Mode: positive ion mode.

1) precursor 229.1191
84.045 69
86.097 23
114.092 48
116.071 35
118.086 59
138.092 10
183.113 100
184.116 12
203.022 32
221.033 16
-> [M+H]+ of C10H16N2O4. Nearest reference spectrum Pyroglutamylvaline, CC(C)C(NC(=O)C1CCC(=O)N1)C(=O)O; the fit is partial, so an isomer is as likely. tR 0.9 min.
Assigned peaks: m/z 84.045 C4H6NO+; m/z 86.097 C5H12N+; m/z 116.071 C5H10NO2+; m/z 118.086 C5H12NO2+; m/z 138.092 C8H12NO+; m/z 183.113 C9H15N2O2+

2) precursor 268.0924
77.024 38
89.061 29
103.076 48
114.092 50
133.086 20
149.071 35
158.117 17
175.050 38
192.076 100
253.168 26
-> Likely formula C11H13N3O5 ([M+H]+, ion C11H14N3O5+). Likely class: Benzene and substituted derivatives. tR 1.9 min.
Assigned peaks: m/z 77.024 C2H5O3+; m/z 103.076 C5H11O2+; m/z 149.071 C8H9N2O+; m/z 175.050 C9H7N2O2+; m/z 192.076 C9H10N3O2+

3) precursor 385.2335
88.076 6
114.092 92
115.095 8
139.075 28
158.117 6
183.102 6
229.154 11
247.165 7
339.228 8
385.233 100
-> Likely formula C19H32N2O6 ([M+H]+, ion C19H33N2O6+). tR 2.2 min.
Assigned peaks: m/z 88.076 C4H10NO+; m/z 114.092 C6H12NO+; m/z 139.075 C8H11O2+; m/z 158.117 C8H16NO2+; m/z 183.102 C10H15O3+; m/z 229.154 C11H21N2O3+; m/z 247.165 C11H23N2O4+; m/z 339.228 C18H31N2O4+; m/z 385.233 C19H33N2O6+ (precursor)

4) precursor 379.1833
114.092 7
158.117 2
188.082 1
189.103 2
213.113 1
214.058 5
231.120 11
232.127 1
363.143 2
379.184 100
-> Composition C17H28N2NaO6+; not identified further. This ion alone may not settle the call. tR 2.5 min.
Assigned peaks: m/z 114.092 C6H12NO+; m/z 158.117 C8H16NO2+; m/z 188.082 C10H13NaO2+•; m/z 189.103 C11H13N2O+; m/z 213.113 C11H17O4+; m/z 214.058 C8H10N2O5+•; m/z 231.120 C9H20NaO5+; m/z 379.184 C17H28N2NaO6+ (precursor)

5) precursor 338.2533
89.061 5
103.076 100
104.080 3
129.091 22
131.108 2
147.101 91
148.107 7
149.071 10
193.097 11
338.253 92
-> Composition C16H36NO6+; not identified further. This ion alone may not settle the call. tR 3.5 min.
Assigned peaks: m/z 103.076 C5H11O2+; m/z 129.091 C7H13O2+; m/z 147.101 C7H15O3+; m/z 338.253 C16H36NO6+ (precursor)

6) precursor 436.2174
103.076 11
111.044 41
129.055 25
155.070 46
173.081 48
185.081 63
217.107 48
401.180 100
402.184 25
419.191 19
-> Likely formula C19H30O10 ([M+NH4]+, ion C19H34NO10+). tR 3.6 min.
Assigned peaks: m/z 103.076 C5H11O2+; m/z 111.044 C6H7O2+; m/z 129.055 C6H9O3+; m/z 173.081 C8H13O4+; m/z 185.081 C9H13O4+; m/z 217.107 C10H17O5+; m/z 401.180 C19H29O9+; m/z 419.191 C19H31O10+

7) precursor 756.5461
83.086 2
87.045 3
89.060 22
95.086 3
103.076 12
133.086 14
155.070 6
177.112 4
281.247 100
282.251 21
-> Likely formula C38H74O13 ([M+NH4]+, ion C38H78NO13+). tR 7.4 min.
Assigned peaks: m/z 89.060 C4H9O2+; m/z 103.076 C5H11O2+; m/z 133.086 C6H13O3+; m/z 281.247 C18H33O2+
Candidates for C38H74O13 [M+NH4]+, with the chance of each: CCCCCCC=CCCCCCCCC(=O)OCCOCCOCCOCCOCCOCCOCCOCCOCCOCCOCCO (in silico) 10%; CCCCCCC(O)CC=CCCCCCCCC(=O)OCCOCCOCCOCCOCCOCCOCCOCCOCCOCCO (in silico) 3%; other 87%

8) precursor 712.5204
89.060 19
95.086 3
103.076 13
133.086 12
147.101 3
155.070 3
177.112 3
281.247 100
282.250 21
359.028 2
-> Likely formula C36H70O12 ([M+NH4]+, ion C36H74NO12+). Likely class: Fatty Acyls. tR 7.5 min.
Assigned peaks: m/z 89.060 C4H9O2+; m/z 103.076 C5H11O2+; m/z 133.086 C6H13O3+; m/z 281.247 C18H33O2+
Candidates for C36H70O12 [M+NH4]+, with the chance of each: CCCCCCC(O)CC=CCCCCCCCC(=O)OCCOCCOCCOCCOCCOCCOCCOCCOCCO (in silico) 7%; CCCCCCC=CCCCCCCCC(=O)OCCOCCOCCOCCOCCOCCOCCOCCOCCOCCO (in silico) 3%; other 90%

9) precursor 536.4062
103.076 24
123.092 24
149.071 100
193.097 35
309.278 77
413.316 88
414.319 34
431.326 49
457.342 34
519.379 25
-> Precursor ion composition C30H54N3O5+; no structure assigned. tR 7.7 min.
Assigned peaks: m/z 103.076 C5H11O2+; m/z 123.092 C7H11N2+; m/z 149.071 C8H9N2O+; m/z 193.097 C10H13N2O2+; m/z 431.326 C26H43N2O3+; m/z 457.342 C28H45N2O3+; m/z 519.379 C30H51N2O5+

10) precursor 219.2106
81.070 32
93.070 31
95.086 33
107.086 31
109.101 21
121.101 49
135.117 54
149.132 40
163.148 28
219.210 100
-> Composition C16H27+; not identified further. tR 7.7 min.
Assigned peaks: m/z 81.070 C6H9+; m/z 93.070 C7H9+; m/z 95.086 C7H11+; m/z 107.086 C8H11+; m/z 109.101 C8H13+; m/z 121.101 C9H13+; m/z 135.117 C10H15+; m/z 149.132 C11H17+; m/z 163.148 C12H19+; m/z 219.210 C16H27+ (precursor)

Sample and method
Organism or sample type: Homo sapiens
MS platform: Q Exactive
Preparation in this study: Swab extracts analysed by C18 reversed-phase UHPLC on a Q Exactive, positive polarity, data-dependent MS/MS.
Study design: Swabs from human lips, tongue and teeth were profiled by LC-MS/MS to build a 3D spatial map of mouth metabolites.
Material: mouth swab
Method: C18 RP-UHPLC, Q Exactive, positive mode
Project: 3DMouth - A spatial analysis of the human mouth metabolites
